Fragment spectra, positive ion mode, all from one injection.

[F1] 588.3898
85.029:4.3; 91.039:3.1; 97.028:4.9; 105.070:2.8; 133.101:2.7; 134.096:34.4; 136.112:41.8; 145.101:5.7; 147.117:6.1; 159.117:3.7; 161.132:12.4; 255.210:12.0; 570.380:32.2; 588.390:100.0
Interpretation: Ion formula C34H54NO7+; adduct and structure open. It comes off at 8.5 min.
Peaks: 85.029 C4H5O2+; 91.039 C3H7O3+; 97.028 C5H5O2+; 105.070 C8H9+; 133.101 C10H13+; 134.096 C9H12N+; 136.112 C9H14N+; 145.101 C11H13+; 147.117 C11H15+; 159.117 C12H15+; 161.132 C12H17+; 255.210 C19H27+; 570.380 C34H52NO6+ loss of H2O; 588.390 C34H54NO7+ precursor

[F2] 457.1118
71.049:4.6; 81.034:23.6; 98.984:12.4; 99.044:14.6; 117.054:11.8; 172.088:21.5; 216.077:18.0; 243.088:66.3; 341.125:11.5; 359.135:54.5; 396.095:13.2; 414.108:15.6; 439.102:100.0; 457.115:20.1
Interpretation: C17H21N4O9P, seen as [M+H]+. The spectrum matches flavin mononucleotide, Cc1cc2nc3c(=O)[nH]c(=O)nc-3n(CC(O)C(O)C(O)COP(=O)(O)O)c2cc1C (MSI level 2). Compound class: Flavin nucleotides. It comes off at 15.8 min.
Peaks: 71.049 C4H7O+; 81.034 C5H5O+; 98.984 H4O4P+; 99.044 C5H7O2+; 117.054 C5H9O3+; 172.088 C10H10N3+; 216.077 C11H10N3O2+; 243.088 C12H11N4O2+ (*n1c2nc(=O)[nH]c(=O)c-2nc2cc(C)c(C)cc21); 341.125 C15H22N2O5P+; 359.135 C17H19N4O5+ loss of H3PO4; 396.095 C16H19N3O7P+ loss of CH3NO2; 414.108 C16H21N3O8P+ loss of HNCO; 439.102 C17H20N4O8P+ loss of H2O; 457.115 C17H22N4O9P+ precursor

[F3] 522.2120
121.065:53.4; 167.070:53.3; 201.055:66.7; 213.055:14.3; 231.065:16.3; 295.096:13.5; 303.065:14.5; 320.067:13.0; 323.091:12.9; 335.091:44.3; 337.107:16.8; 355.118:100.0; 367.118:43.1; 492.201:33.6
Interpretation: Likely formula C29H31NO8 ([M+H]+, ion C29H32NO8+). Class: 2-arylbenzofuran flavonoids. It comes off at 9.5 min.
Ranked candidates for C29H31NO8 [M+H]+: 22% COc1cc(C2Oc3c(OC)cc(C=CC(=O)NCCc4ccc(O)cc4)cc3C2CO)cc(OC)c1O (in silico); 78% other
Peaks: 121.065 C8H9O+; 167.070 C9H11O3+; 201.055 C12H9O3+; 213.055 C13H9O3+; 231.065 C13H11O4+; 295.096 C18H15O4+; 303.065 C19H11O4+; 320.067 C19H12O5+•; 323.091 C19H15O5+; 335.091 C20H15O5+; 337.107 C20H17O5+; 355.118 C20H19O6+; 367.118 C21H19O6+; 492.201 C28H30NO7+ loss of CH2O

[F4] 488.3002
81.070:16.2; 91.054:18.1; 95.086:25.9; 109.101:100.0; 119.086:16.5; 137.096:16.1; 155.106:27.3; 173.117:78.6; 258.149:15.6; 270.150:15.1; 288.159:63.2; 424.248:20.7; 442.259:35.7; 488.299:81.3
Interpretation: Ion formula C28H42NO6+; adduct and structure open. It comes off at 9.0 min.
Peaks: 81.070 C6H9+; 91.054 C7H7+; 95.086 C7H11+; 109.101 C8H13+; 119.086 C9H11+; 137.096 C9H13O+; 155.106 C9H15O2+; 173.117 C9H17O3+; 258.149 C16H20NO2+; 270.150 C17H20NO2+; 288.159 C17H22NO3+; 424.248 C26H34NO4+ loss of C2H8O2; 442.259 C26H36NO5+ loss of C2H6O; 488.299 C28H42NO6+ precursor

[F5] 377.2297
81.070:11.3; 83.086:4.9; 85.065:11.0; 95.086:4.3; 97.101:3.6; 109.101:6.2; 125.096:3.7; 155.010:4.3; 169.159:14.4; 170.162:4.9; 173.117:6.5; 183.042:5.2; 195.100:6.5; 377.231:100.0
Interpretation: Likely formula C20H34O5 ([M+Na]+, ion C20H34NaO5+). It comes off at 11.0 min.
Peaks: 81.070 C6H9+; 83.086 C6H11+; 85.065 C5H9O+; 95.086 C7H11+; 97.101 C7H13+; 109.101 C8H13+; 125.096 C8H13O+; 169.159 C11H21O+; 173.117 C9H17O3+; 195.100 C9H16NaO3+; 377.231 C20H34NaO5+ precursor

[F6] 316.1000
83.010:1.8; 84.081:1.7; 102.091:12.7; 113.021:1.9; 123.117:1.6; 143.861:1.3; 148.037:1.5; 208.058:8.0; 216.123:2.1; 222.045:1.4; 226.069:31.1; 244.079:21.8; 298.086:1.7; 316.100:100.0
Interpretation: Likely formula C11H19NO8 ([M+Na]+, ion C11H19NNaO8+). It comes off at 3.5 min.
Ranked candidates for C11H19NO8 [M+Na]+: 36% N-Acetylmuramic Acid, CC(=O)NC1C(O)OC(CO)C(O)C1OC(C)C(=O)O; 64% other
Peaks: 83.010 C2H4NaO2+; 84.081 C5H10N+; 102.091 C5H12NO+; 113.021 C3H6NaO3+; 123.117 C9H15+; 148.037 C6H7NNaO2+; 208.058 C8H11NNaO4+; 226.069 C8H13NNaO5+ loss of C3H6O3; 244.079 C8H15NNaO6+ loss of C3H4O2; 316.100 C11H19NNaO8+ precursor

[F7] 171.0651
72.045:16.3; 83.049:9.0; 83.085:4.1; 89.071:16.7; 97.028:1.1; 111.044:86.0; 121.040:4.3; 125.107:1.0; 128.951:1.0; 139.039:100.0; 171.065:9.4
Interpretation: Likely formula C8H10O4 ([M+H]+, ion C8H11O4+). It comes off at 3.8 min.
Peaks: 83.049 C5H7O+ loss of C3H4O3; 83.085 C6H11+ loss of C2O4; 111.044 C6H7O2+ loss of C2H4O2; 139.039 C7H7O3+ loss of CH4O; 171.065 C8H11O4+ precursor

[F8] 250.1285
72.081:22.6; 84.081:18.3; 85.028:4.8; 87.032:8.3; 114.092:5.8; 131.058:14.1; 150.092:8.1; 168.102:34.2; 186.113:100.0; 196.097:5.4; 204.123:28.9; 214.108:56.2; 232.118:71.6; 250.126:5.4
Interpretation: Likely formula C10H19NO6 ([M+H]+, ion C10H20NO6+). Class: Carboxylic acids and derivatives. It comes off at 1.7 min.
Ranked candidates for C10H19NO6 [M+H]+: 14% CC(C)C(NCC1(O)OCC(O)C1O)C(=O)O (in silico); 13% CC(C)C(NCC(=O)C(O)C(O)CO)C(=O)O; 4% O=C(O)CCCCNCC1(O)OCC(O)C1O; 69% other
Peaks: 72.081 C4H10N+; 84.081 C5H10N+; 85.028 C4H5O2+; 114.092 C6H12NO+; 150.092 C9H12NO+; 168.102 C9H14NO2+ loss of CH6O4; 186.113 C9H16NO3+ loss of CH2O2 + H2O; 196.097 C10H14NO3+ loss of 3 H2O; 204.123 C9H18NO4+ loss of CH2O2; 214.108 C10H16NO4+ loss of 2 H2O; 232.118 C10H18NO5+ loss of H2O; 250.126 C10H20NO6+ precursor

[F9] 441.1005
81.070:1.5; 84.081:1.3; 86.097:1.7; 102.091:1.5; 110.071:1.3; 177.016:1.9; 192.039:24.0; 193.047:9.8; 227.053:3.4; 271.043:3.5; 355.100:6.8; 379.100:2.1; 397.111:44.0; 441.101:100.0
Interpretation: Likely formula C17H22O12 ([M+Na]+, ion C17H22NaO12+). It comes off at 8.4 min.
Ranked candidates for C17H22O12 [M+Na]+: 13% COc1cc(O)cc(OC)c1OC1OC(COC(=O)CC(=O)O)C(O)C(O)C1O (in silico); 11% COc1cc(OC2OC(COC(=O)CC(=O)O)C(O)C(O)C2O)cc(OC)c1O (in silico); 76% other
Peaks: 177.016 C7H6NaO4+; 192.039 C8H9NaO4+•; 193.047 C8H10NaO4+; 227.053 C8H12NaO6+; 271.043 C9H12NaO8+; 355.100 C14H20NaO9+ loss of C3H2O3; 379.100 C16H20NaO9+ loss of CH2O3; 397.111 C16H22NaO10+ loss of CO2; 441.101 C17H22NaO12+ precursor

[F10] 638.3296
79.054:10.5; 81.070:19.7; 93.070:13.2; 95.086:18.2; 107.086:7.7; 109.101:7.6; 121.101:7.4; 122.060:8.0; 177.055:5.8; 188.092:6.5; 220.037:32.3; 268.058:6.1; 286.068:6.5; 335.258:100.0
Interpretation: Ion formula C29H53NO12P+; adduct and structure open. Class: Glycerophospholipids. It comes off at 11.1 min.
Peaks: 79.054 C6H7+; 81.070 C6H9+; 93.070 C7H9+; 95.086 C7H11+; 107.086 C8H11+; 109.101 C8H13+; 121.101 C9H13+; 122.060 C7H8NO+; 177.055 C10H9O3+; 188.092 C8H14NO4+; 220.037 C7H11NO5P+; 268.058 C8H15NO7P+; 286.068 C8H17NO8P+; 335.258 C21H35O3+

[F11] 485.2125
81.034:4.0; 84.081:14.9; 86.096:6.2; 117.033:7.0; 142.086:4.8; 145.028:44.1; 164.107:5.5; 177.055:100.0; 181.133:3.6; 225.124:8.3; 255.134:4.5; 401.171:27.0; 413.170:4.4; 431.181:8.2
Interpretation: Likely formula C22H32N2O10 ([M+H]+, ion C22H33N2O10+). It comes off at 7.8 min.
Peaks: 84.081 C5H10N+; 86.096 C5H12N+; 117.033 C8H5O+; 142.086 C7H12NO2+; 145.028 C9H5O2+; 164.107 C10H14NO+; 177.055 C10H9O3+; 225.124 C11H17N2O3+; 255.134 C12H19N2O4+; 401.171 C21H25N2O6+ loss of CH8O4; 413.170 C22H25N2O6+ loss of H8O4; 431.181 C22H27N2O7+ loss of 3 H2O

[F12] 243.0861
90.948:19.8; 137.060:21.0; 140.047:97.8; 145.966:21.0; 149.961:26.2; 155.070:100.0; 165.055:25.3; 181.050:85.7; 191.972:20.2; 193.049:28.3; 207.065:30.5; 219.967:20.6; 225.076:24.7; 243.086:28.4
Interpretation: Likely formula C11H14O6 ([M+H]+, ion C11H15O6+). Class: Organooxygen compounds. It comes off at 7.8 min.
Ranked candidates for C11H14O6 [M+H]+: 48% 2,3-dihydroxy-1-(4-hydroxy-3,5-dimethoxyphenyl)propan-1-one, COc1cc(C(=O)C(O)CO)cc(OC)c1O; 4% methyl 2-hydroxy-2-(4-hydroxy-3,5-dimethoxyphenyl)acetate, COC(=O)C(O)c1cc(OC)c(O)c(OC)c1; 48% other
Peaks: 137.060 C8H9O2+; 140.047 C7H8O3+•; 155.070 C8H11O3+ loss of C3H4O3; 165.055 C9H9O3+ loss of C2H6O3; 181.050 C9H9O4+ loss of C2H6O2; 193.049 C10H9O4+ loss of CH6O2; 207.065 C11H11O4+ loss of 2 H2O; 225.076 C11H13O5+ loss of H2O; 243.086 C11H15O6+ precursor

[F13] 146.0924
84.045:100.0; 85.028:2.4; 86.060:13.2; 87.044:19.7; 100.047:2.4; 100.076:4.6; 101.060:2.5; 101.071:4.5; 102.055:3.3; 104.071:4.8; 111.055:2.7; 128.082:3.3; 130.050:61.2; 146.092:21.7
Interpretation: Likely formula C5H11N3O2 ([M+H]+, ion C5H12N3O2+). It comes off at 1.2 min.
Ranked candidates for C5H11N3O2 [M+H]+: 38% 4-guanidinobutanoic acid, NC(N)=NCCCC(=O)O; 62% other
Peaks: 84.045 C4H6NO+ loss of CH6N2O; 86.060 C4H8NO+ loss of CH4N2O; 87.044 C4H7O2+ loss of CH5N3; 101.071 C4H9N2O+ loss of CH3NO; 104.071 C4H10NO2+ loss of CH2N2; 146.092 C5H12N3O2+ precursor

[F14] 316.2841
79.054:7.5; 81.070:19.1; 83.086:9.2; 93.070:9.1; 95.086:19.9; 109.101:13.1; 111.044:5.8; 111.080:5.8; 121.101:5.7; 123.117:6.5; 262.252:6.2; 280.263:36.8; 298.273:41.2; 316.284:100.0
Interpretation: Likely formula C18H37NO3 ([M+H]+, ion C18H38NO3+). It comes off at 9.8 min.
Peaks: 79.054 C6H7+; 81.070 C6H9+; 83.086 C6H11+; 93.070 C7H9+; 95.086 C7H11+; 109.101 C8H13+; 111.044 C6H7O2+; 111.080 C7H11O+; 121.101 C9H13+; 123.117 C9H15+; 262.252 C18H32N+ loss of 3 H2O; 280.263 C18H34NO+ loss of 2 H2O; 298.273 C18H36NO2+ loss of H2O; 316.284 C18H38NO3+ precursor

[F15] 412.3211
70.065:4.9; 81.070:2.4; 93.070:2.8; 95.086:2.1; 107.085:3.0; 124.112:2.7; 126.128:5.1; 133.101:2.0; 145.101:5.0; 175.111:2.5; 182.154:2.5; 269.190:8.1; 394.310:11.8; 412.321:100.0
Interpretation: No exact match. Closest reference: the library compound, CC1=CC2C=C(C)C(C)C3C(CC(C)C)NC(=O)C23C(=O)CCC2OC(C)(C)OC2CC1 ([M+H-H2O]+ 426.3003), shifted by -13.9793 (+H2 -O). 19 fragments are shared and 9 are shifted. That gives C27H42NO2+. Treat the relationship as a lead only. It comes off at 9.2 min.
Peaks: 70.065 C4H8N+; 81.070 C6H9+; 93.070 C7H9+; 95.086 C7H11+; 107.085 C8H11+; 124.112 C8H14N+; 126.128 C8H16N+; 133.101 C10H13+; 145.101 C11H13+; 175.111 C12H15O+; 269.190 C19H25O+; 394.310 C27H40NO+ loss of H2O; 412.321 C27H42NO2+ precursor

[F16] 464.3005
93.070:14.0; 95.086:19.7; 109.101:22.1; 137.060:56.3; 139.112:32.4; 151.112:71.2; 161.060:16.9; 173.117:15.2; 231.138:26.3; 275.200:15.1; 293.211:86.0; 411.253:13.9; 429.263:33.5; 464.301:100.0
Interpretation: Best ion formula, uncertain: C26H42NO6+. It comes off at 9.1 min.
Peaks: 93.070 C7H9+; 95.086 C7H11+; 109.101 C8H13+; 137.060 C8H9O2+; 139.112 C9H15O+; 151.112 C10H15O+; 161.060 C10H9O2+; 173.117 C9H17O3+; 231.138 C15H19O2+; 275.200 C18H27O2+; 293.211 C18H29O3+; 411.253 C26H35O4+ loss of 2 H2O + NH3; 429.263 C26H37O5+ loss of H2O + NH3; 464.301 C26H42NO6+ precursor

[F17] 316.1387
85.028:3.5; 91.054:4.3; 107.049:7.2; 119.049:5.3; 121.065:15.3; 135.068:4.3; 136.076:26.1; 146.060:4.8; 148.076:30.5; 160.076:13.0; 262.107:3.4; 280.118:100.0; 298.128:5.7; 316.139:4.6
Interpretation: Likely formula C14H21NO7 ([M+H]+, ion C14H22NO7+). It comes off at 1.1 min.
Ranked candidates for C14H21NO7 [M+H]+: 6% Oc1ccc(C(O)CNCC2(O)OCC(O)C(O)C2O)cc1 (in silico); 5% OCC1OC(O)(CNCC(O)c2ccc(O)cc2)C(O)C1O (in silico); 89% other
Peaks: 91.054 C7H7+; 107.049 C7H7O+; 119.049 C8H7O+; 121.065 C8H9O+; 136.076 C8H10NO+; 146.060 C9H8NO+; 148.076 C9H10NO+; 160.076 C10H10NO+; 280.118 C14H18NO5+ loss of 2 H2O; 298.128 C14H20NO6+ loss of H2O; 316.139 C14H22NO7+ precursor

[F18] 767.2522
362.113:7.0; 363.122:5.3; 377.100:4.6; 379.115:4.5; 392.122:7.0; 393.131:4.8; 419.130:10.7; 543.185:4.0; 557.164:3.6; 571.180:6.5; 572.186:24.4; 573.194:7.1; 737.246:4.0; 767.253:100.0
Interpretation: Likely formula C37H44O16 ([M+Na]+, ion C37H44NaO16+). Class: 2-arylbenzofuran flavonoids. It comes off at 9.0 min.
Peaks: 362.113 C20H19NaO5+•; 379.115 C20H20NaO6+; 392.122 C21H21NaO6+•; 393.131 C21H22NaO6+; 419.130 C19H24NaO9+; 572.186 C27H33NaO12+•; 767.253 C37H44NaO16+ precursor

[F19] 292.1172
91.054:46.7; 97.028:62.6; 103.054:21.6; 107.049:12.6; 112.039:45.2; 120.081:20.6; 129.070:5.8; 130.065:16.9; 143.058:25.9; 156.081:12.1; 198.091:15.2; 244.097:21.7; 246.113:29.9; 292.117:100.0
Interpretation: Best ion formula, uncertain: C15H18NO5+. It comes off at 4.9 min.
Peaks: 91.054 C7H7+; 97.028 C5H5O2+; 103.054 C8H7+; 107.049 C7H7O+; 112.039 C5H6NO2+; 120.081 C8H10N+; 129.070 C10H9+; 130.065 C9H8N+; 156.081 C11H10N+; 198.091 C13H12NO+ loss of C2H6O4; 244.097 C14H14NO3+ loss of CH4O2; 246.113 C14H16NO3+ loss of CH2O2; 292.117 C15H18NO5+ precursor

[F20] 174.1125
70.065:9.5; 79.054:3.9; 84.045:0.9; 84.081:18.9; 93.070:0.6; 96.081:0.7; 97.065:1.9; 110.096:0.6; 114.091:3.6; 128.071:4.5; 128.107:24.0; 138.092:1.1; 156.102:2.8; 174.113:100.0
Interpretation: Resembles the [M+H]+ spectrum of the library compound (CCC(NC(C(=O)O)C(C)O)C(=O)O, m/z 206.1023); the precursor differs by -O2. 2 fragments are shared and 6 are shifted. So [M+H]+ of C8H15NO3. Suggests two oxygens fewer. The formula is firmer than the structure. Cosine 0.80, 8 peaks. It comes off at 1.1 min.
Peaks: 70.065 C4H8N+; 84.081 C5H10N+ loss of C3H6O3; 96.081 C6H10N+ loss of C2H6O3; 110.096 C7H12N+ loss of CH2O2 + H2O; 114.091 C6H12NO+ loss of C2H4O2; 128.107 C7H14NO+ loss of CH2O2; 138.092 C8H12NO+ loss of 2 H2O; 156.102 C8H14NO2+ loss of H2O; 174.113 C8H16NO3+ precursor

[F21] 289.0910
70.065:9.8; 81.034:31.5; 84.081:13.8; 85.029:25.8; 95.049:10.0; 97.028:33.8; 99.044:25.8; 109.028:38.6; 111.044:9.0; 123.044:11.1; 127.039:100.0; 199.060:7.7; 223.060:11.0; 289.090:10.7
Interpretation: C12H17O8+ fits the precursor and fragments; [M+H]+ of C12H16O8. Structure not assigned. It comes off at 1.2 min.
Peaks: 81.034 C5H5O+; 85.029 C4H5O2+; 95.049 C6H7O+; 97.028 C5H5O2+; 99.044 C5H7O2+; 109.028 C6H5O2+; 111.044 C6H7O2+; 123.044 C7H7O2+; 127.039 C6H7O3+; 199.060 C9H11O5+ loss of C3H6O3; 223.060 C11H11O5+ loss of CH6O3; 289.090 C12H17O8+ precursor

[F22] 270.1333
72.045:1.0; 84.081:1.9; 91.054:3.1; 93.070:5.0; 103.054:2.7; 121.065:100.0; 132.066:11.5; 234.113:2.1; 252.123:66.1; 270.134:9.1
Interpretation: Likely formula C13H19NO5 ([M+H]+, ion C13H20NO5+). Class: Phenols. It comes off at 2.0 min.
Peaks: 93.070 C7H9+; 121.065 C8H9O+; 132.066 C5H10NO3+; 252.123 C13H18NO4+ loss of H2O; 270.134 C13H20NO5+ precursor

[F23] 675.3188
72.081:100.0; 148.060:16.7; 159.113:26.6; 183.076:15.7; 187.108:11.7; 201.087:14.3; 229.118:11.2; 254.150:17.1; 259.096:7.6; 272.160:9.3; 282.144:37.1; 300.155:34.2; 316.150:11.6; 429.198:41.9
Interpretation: Likely formula C28H46N6O13 ([M+H]+, ion C28H47N6O13+). It comes off at 8.8 min.
Ranked candidates for C28H46N6O13 [M+H]+: 15% CC(=O)NC(C)C(=O)NC(CO)C(=O)NC(C(=O)NC(CCC(=O)O)C(=O)NC(C(=O)NC(CCC(=O)O)C(=O)O)C(C)C)C(C)C (in silico); 85% other
Peaks: 72.081 C4H10N+; 148.060 C5H10NO4+; 159.113 C7H15N2O2+; 183.076 C8H11N2O3+; 187.108 C8H15N2O3+; 201.087 C8H13N2O4+; 229.118 C10H17N2O4+; 254.150 C12H20N3O3+; 259.096 C15H15O4+; 272.160 C12H22N3O4+; 282.144 C13H20N3O4+; 300.155 C13H22N3O5+; 316.150 C13H22N3O6+

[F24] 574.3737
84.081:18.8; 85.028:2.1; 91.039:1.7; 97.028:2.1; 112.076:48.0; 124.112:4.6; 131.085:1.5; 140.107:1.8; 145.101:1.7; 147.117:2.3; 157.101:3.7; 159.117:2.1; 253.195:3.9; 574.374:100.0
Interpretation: Level 3: related to the [M+H]+ ion of gamma-Chaconine, CC1CCC2C(C)C3C(CC4C5CC=C6CC(OC7OC(CO)C(O)C(O)C7O)CCC6(C)C5CCC43C)N2C1, with +O -H2 (+13.9793 Da). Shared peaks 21, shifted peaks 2. Likely C33H51NO7, observed as [M+H]+. The scaffold is a hypothesis. It comes off at 8.2 min.
Peaks: 84.081 C5H10N+; 85.028 C4H5O2+; 97.028 C5H5O2+; 112.076 C6H10NO+; 131.085 C10H11+; 140.107 C8H14NO+; 145.101 C11H13+; 147.117 C11H15+; 157.101 C12H13+; 159.117 C12H15+; 574.374 C33H52NO7+ precursor

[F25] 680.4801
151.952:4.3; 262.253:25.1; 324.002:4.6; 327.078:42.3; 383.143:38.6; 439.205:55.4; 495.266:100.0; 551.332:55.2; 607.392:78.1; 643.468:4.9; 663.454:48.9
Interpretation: Ion formula C42H67NO4P+; adduct and structure open. It comes off at 14.5 min.
Peaks: 262.253 C18H32N+; 327.078 C18H16O4P+; 383.143 C22H24O4P+; 439.205 C26H32O4P+; 495.266 C30H40O4P+; 607.392 C38H56O4P+ loss of C4H11N; 663.454 C42H64O4P+ loss of NH3

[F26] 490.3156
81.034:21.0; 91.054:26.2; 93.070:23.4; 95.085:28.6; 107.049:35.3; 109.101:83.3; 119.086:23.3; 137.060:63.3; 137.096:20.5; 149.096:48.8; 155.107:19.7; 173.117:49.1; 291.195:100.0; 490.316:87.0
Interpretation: Ion formula C28H44NO6+; adduct and structure open. It comes off at 9.4 min.
Peaks: 81.034 C5H5O+; 91.054 C7H7+; 93.070 C7H9+; 95.085 C7H11+; 107.049 C7H7O+; 109.101 C8H13+; 119.086 C9H11+; 137.060 C8H9O2+; 137.096 C9H13O+; 149.096 C10H13O+; 155.107 C9H15O2+; 173.117 C9H17O3+; 291.195 C18H27O3+; 490.316 C28H44NO6+ precursor

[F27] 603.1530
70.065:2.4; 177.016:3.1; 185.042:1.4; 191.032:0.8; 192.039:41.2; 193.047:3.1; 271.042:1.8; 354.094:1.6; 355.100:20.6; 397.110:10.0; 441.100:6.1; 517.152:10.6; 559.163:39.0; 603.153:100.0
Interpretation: Likely formula C23H32O17 ([M+Na]+, ion C23H32NaO17+). Class: Organooxygen compounds. It comes off at 7.7 min.
Peaks: 177.016 C7H6NaO4+; 192.039 C8H9NaO4+•; 193.047 C8H10NaO4+; 271.042 C9H12NaO8+; 355.100 C14H20NaO9+; 397.110 C16H22NaO10+; 441.100 C17H22NaO12+; 517.152 C20H30NaO14+ loss of C3H2O3; 559.163 C22H32NaO15+ loss of CO2; 603.153 C23H32NaO17+ precursor

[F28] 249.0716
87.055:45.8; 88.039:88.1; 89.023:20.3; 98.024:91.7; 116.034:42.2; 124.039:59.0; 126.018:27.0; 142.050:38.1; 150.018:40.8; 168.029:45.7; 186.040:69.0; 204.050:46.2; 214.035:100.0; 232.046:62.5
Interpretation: Likely formula C8H12N2O7 ([M+H]+, ion C8H13N2O7+). Class: Carboxylic acids and derivatives. It comes off at 3.0 min.
Ranked candidates for C8H12N2O7 [M+H]+: 20% NC(=O)CC(NC(=O)C(O)CC(=O)O)C(=O)O (in silico); 6% Aspartyl-Aspartate, NC(CC(=O)O)C(=O)NC(CC(=O)O)C(=O)O; 74% other
Peaks: 87.055 C3H7N2O+; 88.039 C3H6NO2+; 89.023 C3H5O3+; 98.024 C4H4NO2+; 116.034 C4H6NO3+; 124.039 C6H6NO2+; 126.018 C5H4NO3+; 142.050 C6H8NO3+; 150.018 C7H4NO3+ loss of CH9NO4; 168.029 C7H6NO4+ loss of CH7NO3; 186.040 C7H8NO5+ loss of CH5NO2; 204.050 C7H10NO6+ loss of CH3NO; 214.035 C8H8NO6+ loss of H2O + NH3; 232.046 C8H10NO7+ loss of NH3

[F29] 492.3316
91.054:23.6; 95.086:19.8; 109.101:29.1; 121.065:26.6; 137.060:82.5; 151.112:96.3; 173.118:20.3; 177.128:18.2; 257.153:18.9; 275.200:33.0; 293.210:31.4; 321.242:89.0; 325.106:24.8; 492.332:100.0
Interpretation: The ion is best explained as C28H46NO6+. It comes off at 9.7 min.
Peaks: 91.054 C7H7+; 95.086 C7H11+; 109.101 C8H13+; 121.065 C8H9O+; 137.060 C8H9O2+; 151.112 C10H15O+; 173.118 C9H17O3+; 177.128 C12H17O+; 257.153 C17H21O2+; 275.200 C18H27O2+; 293.210 C18H29O3+; 321.242 C20H33O3+; 492.332 C28H46NO6+ precursor

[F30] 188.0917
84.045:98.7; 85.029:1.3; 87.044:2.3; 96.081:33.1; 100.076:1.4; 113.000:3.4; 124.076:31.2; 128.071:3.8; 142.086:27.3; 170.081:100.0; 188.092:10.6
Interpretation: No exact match. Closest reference: Aminoadipate, NC(CCCC(=O)O)C(=O)O ([M+H]+ 162.0761), shifted by +26.0157 (+C2H2). (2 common, 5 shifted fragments) Likely C8H13NO4, observed as [M+H]+. Treat the relationship as a lead only. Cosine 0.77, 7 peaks. It comes off at 6.1 min.
Peaks: 84.045 C4H6NO+; 85.029 C4H5O2+; 96.081 C6H10N+ loss of C2H4O4; 124.076 C7H10NO+ loss of CH2O2 + H2O; 128.071 C6H10NO2+ loss of C2H4O2; 142.086 C7H12NO2+ loss of CH2O2; 170.081 C8H12NO3+ loss of H2O; 188.092 C8H14NO4+ precursor

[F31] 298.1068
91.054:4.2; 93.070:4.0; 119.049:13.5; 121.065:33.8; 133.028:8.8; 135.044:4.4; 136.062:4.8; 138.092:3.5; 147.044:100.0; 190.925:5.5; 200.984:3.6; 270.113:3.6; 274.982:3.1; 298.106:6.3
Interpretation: Ion formula C17H16NO4+; adduct and structure open. It comes off at 9.1 min.
Peaks: 91.054 C7H7+; 93.070 C7H9+; 119.049 C8H7O+; 121.065 C8H9O+; 133.028 C8H5O2+; 135.044 C8H7O2+; 147.044 C9H7O2+; 298.106 C17H16NO4+ precursor

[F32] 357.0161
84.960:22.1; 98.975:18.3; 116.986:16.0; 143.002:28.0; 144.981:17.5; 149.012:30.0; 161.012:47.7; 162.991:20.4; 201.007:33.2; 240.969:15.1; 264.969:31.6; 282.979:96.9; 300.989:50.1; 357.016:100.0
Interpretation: No confident match or formula. It comes off at 5.3 min.

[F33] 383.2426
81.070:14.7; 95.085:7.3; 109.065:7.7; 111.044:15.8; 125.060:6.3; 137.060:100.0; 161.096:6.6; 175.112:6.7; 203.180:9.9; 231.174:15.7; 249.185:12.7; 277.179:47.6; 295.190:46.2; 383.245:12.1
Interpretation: Ion formula C21H35O6+; adduct and structure open. It comes off at 10.9 min.
Peaks: 81.070 C6H9+; 95.085 C7H11+; 109.065 C7H9O+; 111.044 C6H7O2+; 125.060 C7H9O2+; 137.060 C8H9O2+; 161.096 C11H13O+; 175.112 C12H15O+; 203.180 C15H23+; 231.174 C16H23O+; 249.185 C16H25O2+; 277.179 C17H25O3+; 295.190 C17H27O4+ loss of C4H8O2; 383.245 C21H35O6+ precursor

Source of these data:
Species: Solanum lycopersicum
Acquired on: Q Exactive
Extract: methanol-water (1:1)
Method: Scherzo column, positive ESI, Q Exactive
Material: Stem
Data set: Tomato Endophyte Positive Mode
Tags: Tomato, Endophyte
Repository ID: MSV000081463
